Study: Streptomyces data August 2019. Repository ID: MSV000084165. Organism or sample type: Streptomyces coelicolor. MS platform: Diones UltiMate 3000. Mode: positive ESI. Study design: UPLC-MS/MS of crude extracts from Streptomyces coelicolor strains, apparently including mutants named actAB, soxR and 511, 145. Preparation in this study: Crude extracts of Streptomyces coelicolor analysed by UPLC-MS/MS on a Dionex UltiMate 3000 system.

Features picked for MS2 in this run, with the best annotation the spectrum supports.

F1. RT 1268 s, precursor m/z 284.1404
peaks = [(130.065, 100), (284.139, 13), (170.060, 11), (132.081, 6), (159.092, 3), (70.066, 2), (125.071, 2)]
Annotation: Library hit: cyclo(L-Trp-L-Pro); C16H17N3O2; [M+H]+; O=C1NC(Cc2c[nH]c3ccccc23)C(=O)N2CCCC12. Class: Carboxylic acids and derivatives.
Annotated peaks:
  70.066: C4H8N+ pyrrolinium (proline/pyrrolidine immonium)
  125.071: C6H9N2O+ (loss of C10H9NO)
  130.065: C9H8N+ indolylmethyl (quinolinium)
  132.081: C9H10N+ from *Cc1c[nH]c2ccccc12
  159.092: C10H11N2+ tryptophan immonium
  170.060: C11H8NO+ (loss of C5H10N2O)
  284.139: C16H18N3O2+ precursor

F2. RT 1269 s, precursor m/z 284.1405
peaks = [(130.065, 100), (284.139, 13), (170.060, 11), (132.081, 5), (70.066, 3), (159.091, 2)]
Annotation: Neutral formula C16H17N3O2 ([M+H]+); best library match cyclo(L-Trp-L-Pro), SMILES O=C1NC(Cc2c[nH]c3ccccc23)C(=O)N2CCCC12. Belongs to Organic acids and derivatives / Carboxylic acids and derivatives.
Annotated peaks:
  70.066: C4H8N+ pyrrolinium (proline/pyrrolidine immonium)
  130.065: C9H8N+ indolylmethyl (quinolinium)
  132.081: C9H10N+ from *Cc1c[nH]c2ccccc12
  159.091: C10H11N2+ tryptophan immonium
  170.060: C11H8NO+ (loss of C5H10N2O)
  284.139: C16H18N3O2+ precursor

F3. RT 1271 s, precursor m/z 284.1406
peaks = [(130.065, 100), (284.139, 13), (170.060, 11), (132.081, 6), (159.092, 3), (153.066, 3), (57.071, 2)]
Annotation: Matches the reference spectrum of cyclo(L-Trp-L-Pro). Formula C16H17N3O2, ion [M+H]+, structure [nH]1cc(CC2NC(=O)C3CCCN3C2=O)c2ccccc12. Class: Organic acids and derivatives > Carboxylic acids and derivatives.
Annotated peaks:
  130.065: C9H8N+ indolylmethyl (quinolinium)
  132.081: C9H10N+ from *Cc1c[nH]c2ccccc12
  153.066: C7H9N2O2+ from *C1NC(=O)C2CCCN2C1=O
  159.092: C10H11N2+ tryptophan immonium
  170.060: C11H8NO+ (loss of C5H10N2O)
  284.139: C16H18N3O2+ precursor

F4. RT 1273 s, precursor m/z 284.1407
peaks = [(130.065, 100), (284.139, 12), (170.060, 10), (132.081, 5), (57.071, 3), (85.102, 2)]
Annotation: cyclo(L-Trp-L-Pro), C16H17N3O2, [M+H]+, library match (level 2). SMILES O=C1NC(Cc2c[nH]c3ccccc23)C(=O)N2CCCC12. Compound class: Organic acids and derivatives > Carboxylic acids and derivatives.
Annotated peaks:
  130.065: C9H8N+ indolylmethyl (quinolinium)
  132.081: C9H10N+ from *Cc1c[nH]c2ccccc12
  170.060: C11H8NO+ (loss of C5H10N2O)
  284.139: C16H18N3O2+ precursor

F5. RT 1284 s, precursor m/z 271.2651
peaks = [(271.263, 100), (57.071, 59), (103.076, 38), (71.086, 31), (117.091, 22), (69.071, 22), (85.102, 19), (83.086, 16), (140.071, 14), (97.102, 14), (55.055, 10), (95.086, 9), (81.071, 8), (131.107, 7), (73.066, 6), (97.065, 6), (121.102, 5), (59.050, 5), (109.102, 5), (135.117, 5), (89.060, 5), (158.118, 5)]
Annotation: Best formula C17H34O2 as [M+H]+; not identified further.
Annotated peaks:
  55.055: C4H7+
  57.071: C4H9+
  59.050: C3H7O+
  69.071: C5H9+
  71.086: C5H11+
  73.066: C4H9O+ (loss of C13H26O)
  81.071: C6H9+ (loss of C11H26O2)
  83.086: C6H11+ (loss of C11H24O2)
  85.102: C6H13+ (loss of C11H22O2)
  95.086: C7H11+ (loss of C10H24O2)
  97.065: C6H9O+ (loss of C11H26O)
  97.102: C7H13+ (loss of C10H22O2)
  103.076: C5H11O2+ (loss of C12H24)
  109.102: C8H13+ (loss of C9H22O2)
  117.091: C6H13O2+ (loss of C11H22)
  121.102: C9H13+ (loss of C8H22O2)
  131.107: C7H15O2+ (loss of C10H20)
  135.117: C10H15+ (loss of C7H20O2)
  271.263: C17H35O2+ precursor

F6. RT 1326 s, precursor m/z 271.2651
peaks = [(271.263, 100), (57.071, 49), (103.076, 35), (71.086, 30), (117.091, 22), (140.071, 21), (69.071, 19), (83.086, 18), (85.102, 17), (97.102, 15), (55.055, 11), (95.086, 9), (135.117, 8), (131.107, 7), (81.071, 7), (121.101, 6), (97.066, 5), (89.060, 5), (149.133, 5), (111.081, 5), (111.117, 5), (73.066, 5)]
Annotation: Ion C17H35O2+; neutral C17H34O2, RDBE 1; structure open.
Annotated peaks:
  55.055: C4H7+
  57.071: C4H9+
  69.071: C5H9+
  71.086: C5H11+
  73.066: C4H9O+ (loss of C13H26O)
  81.071: C6H9+ (loss of C11H26O2)
  83.086: C6H11+ (loss of C11H24O2)
  85.102: C6H13+ (loss of C11H22O2)
  95.086: C7H11+ (loss of C10H24O2)
  97.066: C6H9O+ (loss of C11H26O)
  97.102: C7H13+ (loss of C10H22O2)
  103.076: C5H11O2+ (loss of C12H24)
  111.081: C7H11O+ (loss of C10H24O)
  111.117: C8H15+ (loss of C9H20O2)
  117.091: C6H13O2+ (loss of C11H22)
  121.101: C9H13+ (loss of C8H22O2)
  131.107: C7H15O2+ (loss of C10H20)
  135.117: C10H15+ (loss of C7H20O2)
  149.133: C11H17+ (loss of C6H18O2)
  271.263: C17H35O2+ precursor

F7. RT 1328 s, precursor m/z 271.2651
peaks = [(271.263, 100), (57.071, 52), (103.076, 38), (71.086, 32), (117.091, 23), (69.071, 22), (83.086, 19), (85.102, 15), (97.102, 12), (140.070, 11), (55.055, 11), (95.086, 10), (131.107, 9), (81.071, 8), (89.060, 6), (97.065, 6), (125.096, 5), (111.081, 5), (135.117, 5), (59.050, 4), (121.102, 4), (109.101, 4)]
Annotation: Level 4: C17H34O2 | [M+H]+.
Annotated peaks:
  55.055: C4H7+
  57.071: C4H9+
  59.050: C3H7O+
  69.071: C5H9+
  71.086: C5H11+
  81.071: C6H9+ (loss of C11H26O2)
  83.086: C6H11+ (loss of C11H24O2)
  85.102: C6H13+ (loss of C11H22O2)
  95.086: C7H11+ (loss of C10H24O2)
  97.065: C6H9O+ (loss of C11H26O)
  97.102: C7H13+ (loss of C10H22O2)
  103.076: C5H11O2+ (loss of C12H24)
  109.101: C8H13+ (loss of C9H22O2)
  111.081: C7H11O+ (loss of C10H24O)
  117.091: C6H13O2+ (loss of C11H22)
  121.102: C9H13+ (loss of C8H22O2)
  125.096: C8H13O+ (loss of C9H22O)
  131.107: C7H15O2+ (loss of C10H20)
  135.117: C10H15+ (loss of C7H20O2)
  271.263: C17H35O2+ precursor

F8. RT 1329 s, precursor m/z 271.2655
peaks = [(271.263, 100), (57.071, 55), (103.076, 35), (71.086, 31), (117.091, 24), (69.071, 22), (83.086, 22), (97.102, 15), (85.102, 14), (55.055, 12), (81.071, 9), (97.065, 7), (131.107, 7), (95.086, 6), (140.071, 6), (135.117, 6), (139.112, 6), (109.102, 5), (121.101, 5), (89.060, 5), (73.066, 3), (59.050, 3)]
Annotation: Formula only (level 4): C17H34O2, [M+H]+.
Annotated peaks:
  55.055: C4H7+
  57.071: C4H9+
  59.050: C3H7O+
  69.071: C5H9+
  71.086: C5H11+
  73.066: C4H9O+ (loss of C13H26O)
  81.071: C6H9+ (loss of C11H26O2)
  83.086: C6H11+ (loss of C11H24O2)
  85.102: C6H13+ (loss of C11H22O2)
  95.086: C7H11+ (loss of C10H24O2)
  97.065: C6H9O+ (loss of C11H26O)
  97.102: C7H13+ (loss of C10H22O2)
  103.076: C5H11O2+ (loss of C12H24)
  109.102: C8H13+ (loss of C9H22O2)
  117.091: C6H13O2+ (loss of C11H22)
  121.101: C9H13+ (loss of C8H22O2)
  131.107: C7H15O2+ (loss of C10H20)
  135.117: C10H15+ (loss of C7H20O2)
  139.112: C9H15O+ (loss of C8H20O)
  271.263: C17H35O2+ precursor

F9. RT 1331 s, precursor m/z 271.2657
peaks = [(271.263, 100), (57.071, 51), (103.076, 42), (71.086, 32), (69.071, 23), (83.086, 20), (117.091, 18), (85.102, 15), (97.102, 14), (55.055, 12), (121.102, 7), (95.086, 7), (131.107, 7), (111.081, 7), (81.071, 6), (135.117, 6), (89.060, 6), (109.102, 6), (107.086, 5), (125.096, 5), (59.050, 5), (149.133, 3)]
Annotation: Formula only (level 4): C17H34O2, [M+H]+.
Annotated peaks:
  55.055: C4H7+
  57.071: C4H9+
  59.050: C3H7O+
  69.071: C5H9+
  71.086: C5H11+
  81.071: C6H9+ (loss of C11H26O2)
  83.086: C6H11+ (loss of C11H24O2)
  85.102: C6H13+ (loss of C11H22O2)
  95.086: C7H11+ (loss of C10H24O2)
  97.102: C7H13+ (loss of C10H22O2)
  103.076: C5H11O2+ (loss of C12H24)
  107.086: C8H11+ (loss of C9H24O2)
  109.102: C8H13+ (loss of C9H22O2)
  111.081: C7H11O+ (loss of C10H24O)
  117.091: C6H13O2+ (loss of C11H22)
  121.102: C9H13+ (loss of C8H22O2)
  125.096: C8H13O+ (loss of C9H22O)
  131.107: C7H15O2+ (loss of C10H20)
  135.117: C10H15+ (loss of C7H20O2)
  149.133: C11H17+ (loss of C6H18O2)
  271.263: C17H35O2+ precursor

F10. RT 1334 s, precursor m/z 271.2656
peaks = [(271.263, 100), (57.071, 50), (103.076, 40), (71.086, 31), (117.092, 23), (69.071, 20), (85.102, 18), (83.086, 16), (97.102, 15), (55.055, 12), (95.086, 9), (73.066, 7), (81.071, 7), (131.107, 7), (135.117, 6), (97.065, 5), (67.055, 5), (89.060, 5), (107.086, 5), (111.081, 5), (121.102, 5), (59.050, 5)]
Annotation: C17H35O2+ fits the precursor and fragments; [M+H]+ of C17H34O2. Structure not assigned.
Annotated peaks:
  55.055: C4H7+
  57.071: C4H9+
  59.050: C3H7O+
  67.055: C5H7+
  69.071: C5H9+
  71.086: C5H11+
  73.066: C4H9O+ (loss of C13H26O)
  81.071: C6H9+ (loss of C11H26O2)
  83.086: C6H11+ (loss of C11H24O2)
  85.102: C6H13+ (loss of C11H22O2)
  95.086: C7H11+ (loss of C10H24O2)
  97.065: C6H9O+ (loss of C11H26O)
  97.102: C7H13+ (loss of C10H22O2)
  103.076: C5H11O2+ (loss of C12H24)
  107.086: C8H11+ (loss of C9H24O2)
  111.081: C7H11O+ (loss of C10H24O)
  117.092: C6H13O2+ (loss of C11H22)
  121.102: C9H13+ (loss of C8H22O2)
  131.107: C7H15O2+ (loss of C10H20)
  135.117: C10H15+ (loss of C7H20O2)
  271.263: C17H35O2+ precursor

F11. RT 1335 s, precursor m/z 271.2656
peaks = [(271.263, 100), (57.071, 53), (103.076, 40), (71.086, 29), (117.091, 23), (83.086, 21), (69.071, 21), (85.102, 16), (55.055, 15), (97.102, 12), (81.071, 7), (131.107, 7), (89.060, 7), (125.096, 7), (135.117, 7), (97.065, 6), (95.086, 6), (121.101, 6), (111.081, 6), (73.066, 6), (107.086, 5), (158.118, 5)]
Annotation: Level 4: C17H34O2 | [M+H]+.
Annotated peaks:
  55.055: C4H7+
  57.071: C4H9+
  69.071: C5H9+
  71.086: C5H11+
  73.066: C4H9O+ (loss of C13H26O)
  81.071: C6H9+ (loss of C11H26O2)
  83.086: C6H11+ (loss of C11H24O2)
  85.102: C6H13+ (loss of C11H22O2)
  95.086: C7H11+ (loss of C10H24O2)
  97.065: C6H9O+ (loss of C11H26O)
  97.102: C7H13+ (loss of C10H22O2)
  103.076: C5H11O2+ (loss of C12H24)
  107.086: C8H11+ (loss of C9H24O2)
  111.081: C7H11O+ (loss of C10H24O)
  117.091: C6H13O2+ (loss of C11H22)
  121.101: C9H13+ (loss of C8H22O2)
  125.096: C8H13O+ (loss of C9H22O)
  131.107: C7H15O2+ (loss of C10H20)
  135.117: C10H15+ (loss of C7H20O2)
  271.263: C17H35O2+ precursor

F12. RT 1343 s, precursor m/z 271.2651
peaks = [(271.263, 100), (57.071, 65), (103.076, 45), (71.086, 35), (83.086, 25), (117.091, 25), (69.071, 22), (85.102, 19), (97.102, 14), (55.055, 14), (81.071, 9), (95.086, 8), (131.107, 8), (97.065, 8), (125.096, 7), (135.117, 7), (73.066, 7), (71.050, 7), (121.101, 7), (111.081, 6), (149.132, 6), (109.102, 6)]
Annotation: Formula only (level 4): C17H34O2, [M+H]+.
Annotated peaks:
  55.055: C4H7+
  57.071: C4H9+
  69.071: C5H9+
  71.050: C4H7O+
  71.086: C5H11+
  73.066: C4H9O+ (loss of C13H26O)
  81.071: C6H9+ (loss of C11H26O2)
  83.086: C6H11+ (loss of C11H24O2)
  85.102: C6H13+ (loss of C11H22O2)
  95.086: C7H11+ (loss of C10H24O2)
  97.065: C6H9O+ (loss of C11H26O)
  97.102: C7H13+ (loss of C10H22O2)
  103.076: C5H11O2+ (loss of C12H24)
  109.102: C8H13+ (loss of C9H22O2)
  111.081: C7H11O+ (loss of C10H24O)
  117.091: C6H13O2+ (loss of C11H22)
  121.101: C9H13+ (loss of C8H22O2)
  125.096: C8H13O+ (loss of C9H22O)
  131.107: C7H15O2+ (loss of C10H20)
  135.117: C10H15+ (loss of C7H20O2)
  149.132: C11H17+ (loss of C6H18O2)
  271.263: C17H35O2+ precursor

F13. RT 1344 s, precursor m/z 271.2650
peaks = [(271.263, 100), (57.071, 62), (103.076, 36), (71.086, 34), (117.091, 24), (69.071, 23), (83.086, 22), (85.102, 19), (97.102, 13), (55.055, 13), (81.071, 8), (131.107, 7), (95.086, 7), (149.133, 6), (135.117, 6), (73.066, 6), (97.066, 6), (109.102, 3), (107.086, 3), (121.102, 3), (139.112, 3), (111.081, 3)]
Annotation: C17H35O2+ fits the precursor and fragments; [M+H]+ of C17H34O2. Structure not assigned.
Annotated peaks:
  55.055: C4H7+
  57.071: C4H9+
  69.071: C5H9+
  71.086: C5H11+
  73.066: C4H9O+ (loss of C13H26O)
  81.071: C6H9+ (loss of C11H26O2)
  83.086: C6H11+ (loss of C11H24O2)
  85.102: C6H13+ (loss of C11H22O2)
  95.086: C7H11+ (loss of C10H24O2)
  97.066: C6H9O+ (loss of C11H26O)
  97.102: C7H13+ (loss of C10H22O2)
  103.076: C5H11O2+ (loss of C12H24)
  107.086: C8H11+ (loss of C9H24O2)
  109.102: C8H13+ (loss of C9H22O2)
  111.081: C7H11O+ (loss of C10H24O)
  117.091: C6H13O2+ (loss of C11H22)
  121.102: C9H13+ (loss of C8H22O2)
  131.107: C7H15O2+ (loss of C10H20)
  135.117: C10H15+ (loss of C7H20O2)
  139.112: C9H15O+ (loss of C8H20O)
  149.133: C11H17+ (loss of C6H18O2)
  271.263: C17H35O2+ precursor

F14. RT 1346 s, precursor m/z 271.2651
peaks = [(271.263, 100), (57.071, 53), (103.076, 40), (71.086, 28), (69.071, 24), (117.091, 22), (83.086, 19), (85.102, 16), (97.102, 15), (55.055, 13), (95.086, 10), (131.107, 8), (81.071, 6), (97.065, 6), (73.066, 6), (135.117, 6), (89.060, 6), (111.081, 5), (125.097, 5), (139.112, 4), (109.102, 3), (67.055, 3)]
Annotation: C17H35O2+ fits the precursor and fragments; [M+H]+ of C17H34O2. Structure not assigned.
Annotated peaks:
  55.055: C4H7+
  57.071: C4H9+
  67.055: C5H7+
  69.071: C5H9+
  71.086: C5H11+
  73.066: C4H9O+ (loss of C13H26O)
  81.071: C6H9+ (loss of C11H26O2)
  83.086: C6H11+ (loss of C11H24O2)
  85.102: C6H13+ (loss of C11H22O2)
  95.086: C7H11+ (loss of C10H24O2)
  97.065: C6H9O+ (loss of C11H26O)
  97.102: C7H13+ (loss of C10H22O2)
  103.076: C5H11O2+ (loss of C12H24)
  109.102: C8H13+ (loss of C9H22O2)
  111.081: C7H11O+ (loss of C10H24O)
  117.091: C6H13O2+ (loss of C11H22)
  125.097: C8H13O+ (loss of C9H22O)
  131.107: C7H15O2+ (loss of C10H20)
  135.117: C10H15+ (loss of C7H20O2)
  139.112: C9H15O+ (loss of C8H20O)
  271.263: C17H35O2+ precursor

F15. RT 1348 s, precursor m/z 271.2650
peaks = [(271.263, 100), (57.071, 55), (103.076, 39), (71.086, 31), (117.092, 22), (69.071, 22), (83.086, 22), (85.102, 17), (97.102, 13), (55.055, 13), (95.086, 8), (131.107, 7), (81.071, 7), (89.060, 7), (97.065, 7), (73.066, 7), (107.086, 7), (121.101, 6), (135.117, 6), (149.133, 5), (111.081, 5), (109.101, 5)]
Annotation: C17H35O2+ fits the precursor and fragments; [M+H]+ of C17H34O2. Structure not assigned.
Annotated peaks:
  55.055: C4H7+
  57.071: C4H9+
  69.071: C5H9+
  71.086: C5H11+
  73.066: C4H9O+ (loss of C13H26O)
  81.071: C6H9+ (loss of C11H26O2)
  83.086: C6H11+ (loss of C11H24O2)
  85.102: C6H13+ (loss of C11H22O2)
  95.086: C7H11+ (loss of C10H24O2)
  97.065: C6H9O+ (loss of C11H26O)
  97.102: C7H13+ (loss of C10H22O2)
  103.076: C5H11O2+ (loss of C12H24)
  107.086: C8H11+ (loss of C9H24O2)
  109.101: C8H13+ (loss of C9H22O2)
  111.081: C7H11O+ (loss of C10H24O)
  117.092: C6H13O2+ (loss of C11H22)
  121.101: C9H13+ (loss of C8H22O2)
  131.107: C7H15O2+ (loss of C10H20)
  135.117: C10H15+ (loss of C7H20O2)
  149.133: C11H17+ (loss of C6H18O2)
  271.263: C17H35O2+ precursor

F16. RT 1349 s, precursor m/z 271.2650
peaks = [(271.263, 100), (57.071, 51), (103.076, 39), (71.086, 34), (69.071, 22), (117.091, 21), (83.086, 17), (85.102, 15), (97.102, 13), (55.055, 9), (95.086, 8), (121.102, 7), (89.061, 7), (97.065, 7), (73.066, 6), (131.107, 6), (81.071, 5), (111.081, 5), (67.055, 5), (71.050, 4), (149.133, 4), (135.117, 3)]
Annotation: Best formula C17H34O2 as [M+H]+; not identified further.
Annotated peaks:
  55.055: C4H7+
  57.071: C4H9+
  67.055: C5H7+
  69.071: C5H9+
  71.050: C4H7O+
  71.086: C5H11+
  73.066: C4H9O+ (loss of C13H26O)
  81.071: C6H9+ (loss of C11H26O2)
  83.086: C6H11+ (loss of C11H24O2)
  85.102: C6H13+ (loss of C11H22O2)
  95.086: C7H11+ (loss of C10H24O2)
  97.065: C6H9O+ (loss of C11H26O)
  97.102: C7H13+ (loss of C10H22O2)
  103.076: C5H11O2+ (loss of C12H24)
  111.081: C7H11O+ (loss of C10H24O)
  117.091: C6H13O2+ (loss of C11H22)
  121.102: C9H13+ (loss of C8H22O2)
  131.107: C7H15O2+ (loss of C10H20)
  135.117: C10H15+ (loss of C7H20O2)
  149.133: C11H17+ (loss of C6H18O2)
  271.263: C17H35O2+ precursor

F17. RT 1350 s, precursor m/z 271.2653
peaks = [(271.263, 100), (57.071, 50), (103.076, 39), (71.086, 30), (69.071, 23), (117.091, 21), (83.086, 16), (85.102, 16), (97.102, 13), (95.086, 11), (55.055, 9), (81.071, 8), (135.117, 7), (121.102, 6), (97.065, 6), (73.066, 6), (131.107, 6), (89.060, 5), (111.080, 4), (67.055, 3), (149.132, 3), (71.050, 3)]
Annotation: Formula only (level 4): C17H34O2, [M+H]+.
Annotated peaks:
  55.055: C4H7+
  57.071: C4H9+
  67.055: C5H7+
  69.071: C5H9+
  71.050: C4H7O+
  71.086: C5H11+
  73.066: C4H9O+ (loss of C13H26O)
  81.071: C6H9+ (loss of C11H26O2)
  83.086: C6H11+ (loss of C11H24O2)
  85.102: C6H13+ (loss of C11H22O2)
  95.086: C7H11+ (loss of C10H24O2)
  97.065: C6H9O+ (loss of C11H26O)
  97.102: C7H13+ (loss of C10H22O2)
  103.076: C5H11O2+ (loss of C12H24)
  111.080: C7H11O+ (loss of C10H24O)
  117.091: C6H13O2+ (loss of C11H22)
  121.102: C9H13+ (loss of C8H22O2)
  131.107: C7H15O2+ (loss of C10H20)
  135.117: C10H15+ (loss of C7H20O2)
  149.132: C11H17+ (loss of C6H18O2)
  271.263: C17H35O2+ precursor

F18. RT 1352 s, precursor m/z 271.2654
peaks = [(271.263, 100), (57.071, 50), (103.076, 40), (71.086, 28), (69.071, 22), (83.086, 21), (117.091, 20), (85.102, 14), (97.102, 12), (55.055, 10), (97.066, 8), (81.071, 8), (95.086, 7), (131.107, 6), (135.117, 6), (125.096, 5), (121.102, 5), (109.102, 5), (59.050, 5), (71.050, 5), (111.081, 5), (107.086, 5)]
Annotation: Ion C17H35O2+; neutral C17H34O2, RDBE 1; structure open.
Annotated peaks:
  55.055: C4H7+
  57.071: C4H9+
  59.050: C3H7O+
  69.071: C5H9+
  71.050: C4H7O+
  71.086: C5H11+
  81.071: C6H9+ (loss of C11H26O2)
  83.086: C6H11+ (loss of C11H24O2)
  85.102: C6H13+ (loss of C11H22O2)
  95.086: C7H11+ (loss of C10H24O2)
  97.066: C6H9O+ (loss of C11H26O)
  97.102: C7H13+ (loss of C10H22O2)
  103.076: C5H11O2+ (loss of C12H24)
  107.086: C8H11+ (loss of C9H24O2)
  109.102: C8H13+ (loss of C9H22O2)
  111.081: C7H11O+ (loss of C10H24O)
  117.091: C6H13O2+ (loss of C11H22)
  121.102: C9H13+ (loss of C8H22O2)
  125.096: C8H13O+ (loss of C9H22O)
  131.107: C7H15O2+ (loss of C10H20)
  135.117: C10H15+ (loss of C7H20O2)
  271.263: C17H35O2+ precursor

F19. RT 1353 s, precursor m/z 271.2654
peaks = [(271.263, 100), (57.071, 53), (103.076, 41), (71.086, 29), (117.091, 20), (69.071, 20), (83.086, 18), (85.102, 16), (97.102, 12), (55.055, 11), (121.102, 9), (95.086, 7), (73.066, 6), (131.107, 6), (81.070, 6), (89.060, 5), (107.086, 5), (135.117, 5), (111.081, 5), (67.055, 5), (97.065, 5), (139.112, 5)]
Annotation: Formula C17H34O2 ([M+H]+), rings plus double bonds: 1. No structure assigned.
Annotated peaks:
  55.055: C4H7+
  57.071: C4H9+
  67.055: C5H7+
  69.071: C5H9+
  71.086: C5H11+
  73.066: C4H9O+ (loss of C13H26O)
  81.070: C6H9+ (loss of C11H26O2)
  83.086: C6H11+ (loss of C11H24O2)
  85.102: C6H13+ (loss of C11H22O2)
  95.086: C7H11+ (loss of C10H24O2)
  97.065: C6H9O+ (loss of C11H26O)
  97.102: C7H13+ (loss of C10H22O2)
  103.076: C5H11O2+ (loss of C12H24)
  107.086: C8H11+ (loss of C9H24O2)
  111.081: C7H11O+ (loss of C10H24O)
  117.091: C6H13O2+ (loss of C11H22)
  121.102: C9H13+ (loss of C8H22O2)
  131.107: C7H15O2+ (loss of C10H20)
  135.117: C10H15+ (loss of C7H20O2)
  139.112: C9H15O+ (loss of C8H20O)
  271.263: C17H35O2+ precursor

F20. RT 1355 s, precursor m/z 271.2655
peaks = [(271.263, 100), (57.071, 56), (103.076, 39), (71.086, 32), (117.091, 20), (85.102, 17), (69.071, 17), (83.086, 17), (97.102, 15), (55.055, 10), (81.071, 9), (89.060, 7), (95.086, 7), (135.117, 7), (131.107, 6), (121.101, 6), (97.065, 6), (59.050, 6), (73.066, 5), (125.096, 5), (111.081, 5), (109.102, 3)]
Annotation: Formula only (level 4): C17H34O2, [M+H]+.
Annotated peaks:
  55.055: C4H7+
  57.071: C4H9+
  59.050: C3H7O+
  69.071: C5H9+
  71.086: C5H11+
  73.066: C4H9O+ (loss of C13H26O)
  81.071: C6H9+ (loss of C11H26O2)
  83.086: C6H11+ (loss of C11H24O2)
  85.102: C6H13+ (loss of C11H22O2)
  95.086: C7H11+ (loss of C10H24O2)
  97.065: C6H9O+ (loss of C11H26O)
  97.102: C7H13+ (loss of C10H22O2)
  103.076: C5H11O2+ (loss of C12H24)
  109.102: C8H13+ (loss of C9H22O2)
  111.081: C7H11O+ (loss of C10H24O)
  117.091: C6H13O2+ (loss of C11H22)
  121.101: C9H13+ (loss of C8H22O2)
  125.096: C8H13O+ (loss of C9H22O)
  131.107: C7H15O2+ (loss of C10H20)
  135.117: C10H15+ (loss of C7H20O2)
  271.263: C17H35O2+ precursor
